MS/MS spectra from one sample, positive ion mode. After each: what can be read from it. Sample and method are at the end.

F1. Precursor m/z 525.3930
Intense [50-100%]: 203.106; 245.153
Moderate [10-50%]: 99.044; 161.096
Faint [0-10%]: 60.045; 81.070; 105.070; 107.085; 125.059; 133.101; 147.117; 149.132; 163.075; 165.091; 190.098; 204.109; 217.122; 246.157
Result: Composition C34H53O4+; not identified further. It comes off at 9.8 min.
Peak assignments: 245.153 = C16H21O2+; 217.122 = C14H17O2+; 203.106 = C13H15O2+; 165.091 = C10H13O2+; 163.075 = C10H11O2+; 161.096 = C11H13O+; 149.132 = C11H17+; 125.059 = C7H9O2+; 107.085 = C8H11+; 105.070 = C8H9+; 99.044 = C5H7O2+; 81.070 = C6H9+

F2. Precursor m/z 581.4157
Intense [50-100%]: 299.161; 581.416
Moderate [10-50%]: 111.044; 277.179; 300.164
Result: Composition C35H58NaO5+; not identified further. This ion alone may not settle the call. It comes off at 9.6 min.
Peak assignments: 581.416 = precursor; 299.161 = C17H24NaO3+; 277.179 = C17H25O3+; 111.044 = C6H7O2+

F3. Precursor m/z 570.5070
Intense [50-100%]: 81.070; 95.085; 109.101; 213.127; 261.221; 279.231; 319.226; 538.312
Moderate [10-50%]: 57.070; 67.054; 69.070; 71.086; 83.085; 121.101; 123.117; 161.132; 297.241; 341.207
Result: Likely formula C34H64O5 ([M+NH4]+, ion C34H68NO5+). Likely class: Fatty Acyls. It comes off at 10.3 min.
Peak assignments: 297.241 = C18H33O3+; 279.231 = C18H31O2+; 261.221 = C18H29O+; 213.127 = C15H17O+; 161.132 = C12H17+; 123.117 = C9H15+; 109.101 = C8H13+; 95.085 = C7H11+; 83.085 = C6H11+; 81.070 = C6H9+; 71.086 = C5H11+; 69.070 = C5H9+; 67.054 = C5H7+; 57.070 = C4H9+

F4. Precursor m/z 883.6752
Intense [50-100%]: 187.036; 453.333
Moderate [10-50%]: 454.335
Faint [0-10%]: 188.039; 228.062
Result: Composition C56H92NaO6+; not identified further. This ion alone may not settle the call. It comes off at 10.2 min.
Peak assignments: 453.333 = C28H46NaO3+; 187.036 = C9H8NaO3+

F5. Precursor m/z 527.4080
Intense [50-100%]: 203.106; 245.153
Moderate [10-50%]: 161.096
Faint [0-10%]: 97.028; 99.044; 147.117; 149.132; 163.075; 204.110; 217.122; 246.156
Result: Composition C34H55O4+; not identified further. It comes off at 10.3 min.
Peak assignments: 245.153 = C16H21O2+; 217.122 = C14H17O2+; 203.106 = C13H15O2+; 163.075 = C10H11O2+; 161.096 = C11H13O+; 149.132 = C11H17+; 99.044 = C5H7O2+; 97.028 = C5H5O2+

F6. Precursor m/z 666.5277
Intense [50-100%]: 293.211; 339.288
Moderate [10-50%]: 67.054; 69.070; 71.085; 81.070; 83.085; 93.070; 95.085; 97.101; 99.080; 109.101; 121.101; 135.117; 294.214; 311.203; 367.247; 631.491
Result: Tentative composition C39H72NO7+. This ion alone may not settle the call. It comes off at 10.0 min.
Peak assignments: 631.491 = C39H67O6+ (loss of H2O + NH3); 367.247 = C21H35O5+; 339.288 = C21H39O3+; 293.211 = C18H29O3+; 135.117 = C10H15+; 109.101 = C8H13+; 99.080 = C6H11O+; 97.101 = C7H13+; 95.085 = C7H11+; 93.070 = C7H9+; 83.085 = C6H11+; 81.070 = C6H9+; 71.085 = C5H11+; 69.070 = C5H9+; 67.054 = C5H7+

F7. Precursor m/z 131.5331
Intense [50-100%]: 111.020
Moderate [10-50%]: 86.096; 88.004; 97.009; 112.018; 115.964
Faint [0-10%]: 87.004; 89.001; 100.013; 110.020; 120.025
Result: No annotation. It comes off at 10.1 min.

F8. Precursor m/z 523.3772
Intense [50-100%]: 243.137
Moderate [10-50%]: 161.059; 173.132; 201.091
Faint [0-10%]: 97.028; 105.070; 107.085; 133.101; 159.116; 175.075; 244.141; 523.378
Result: Tentative composition C34H51O4+. It comes off at 9.7 min.
Peak assignments: 523.378 = precursor; 243.137 = C16H19O2+; 201.091 = C13H13O2+; 175.075 = C11H11O2+; 173.132 = C13H17+; 161.059 = C10H9O2+; 159.116 = C12H15+; 107.085 = C8H11+; 105.070 = C8H9+; 97.028 = C5H5O2+

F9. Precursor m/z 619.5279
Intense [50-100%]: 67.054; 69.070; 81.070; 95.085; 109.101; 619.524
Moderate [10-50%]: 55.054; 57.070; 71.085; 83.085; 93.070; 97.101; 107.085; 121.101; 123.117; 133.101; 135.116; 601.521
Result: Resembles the [M+H]+ spectrum of DG 36:2 (m/z 621.5453); the precursor differs by -H2. Ion C39H71O5+, neutral C39H70O5. Most simply two fewer hydrogens (one more ring or double bond), position undetermined. Treat the relationship as a lead only. It comes off at 11.7 min.
Peak assignments: 619.524 = precursor; 135.116 = C10H15+; 123.117 = C9H15+; 109.101 = C8H13+; 107.085 = C8H11+; 97.101 = C7H13+; 95.085 = C7H11+; 93.070 = C7H9+; 83.085 = C6H11+; 81.070 = C6H9+; 71.085 = C5H11+; 69.070 = C5H9+; 67.054 = C5H7+; 57.070 = C4H9+; 55.054 = C4H7+

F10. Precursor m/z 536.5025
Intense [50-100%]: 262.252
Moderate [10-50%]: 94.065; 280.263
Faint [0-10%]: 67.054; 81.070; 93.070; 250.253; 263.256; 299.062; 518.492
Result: Likely formula C34H65NO3 ([M+H]+, ion C34H66NO3+). It comes off at 10.5 min.
Peak assignments: 518.492 = C34H64NO2+ (loss of H2O); 280.263 = C18H34NO+; 262.252 = C18H32N+; 250.253 = C17H32N+; 94.065 = C6H8N+; 93.070 = C7H9+; 81.070 = C6H9+; 67.054 = C5H7+

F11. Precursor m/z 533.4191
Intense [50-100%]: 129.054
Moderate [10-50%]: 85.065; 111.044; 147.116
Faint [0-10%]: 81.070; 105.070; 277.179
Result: Tentative composition C33H57O5+. It comes off at 9.9 min.
Peak assignments: 277.179 = C17H25O3+; 129.054 = C6H9O3+; 111.044 = C6H7O2+; 105.070 = C8H9+; 85.065 = C5H9O+; 81.070 = C6H9+

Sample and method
Organism: Alternaria
Mass spectrometer: Q Exactive
Preparation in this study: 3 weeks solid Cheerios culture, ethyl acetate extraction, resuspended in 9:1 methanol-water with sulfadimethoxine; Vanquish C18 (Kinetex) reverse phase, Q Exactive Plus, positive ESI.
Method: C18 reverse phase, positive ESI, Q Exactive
Extract: ethyl acetate
Time: 3 weeks
Material: fungal culture extract
Study: Chemical and Genetic Fungal Diversity
MassIVE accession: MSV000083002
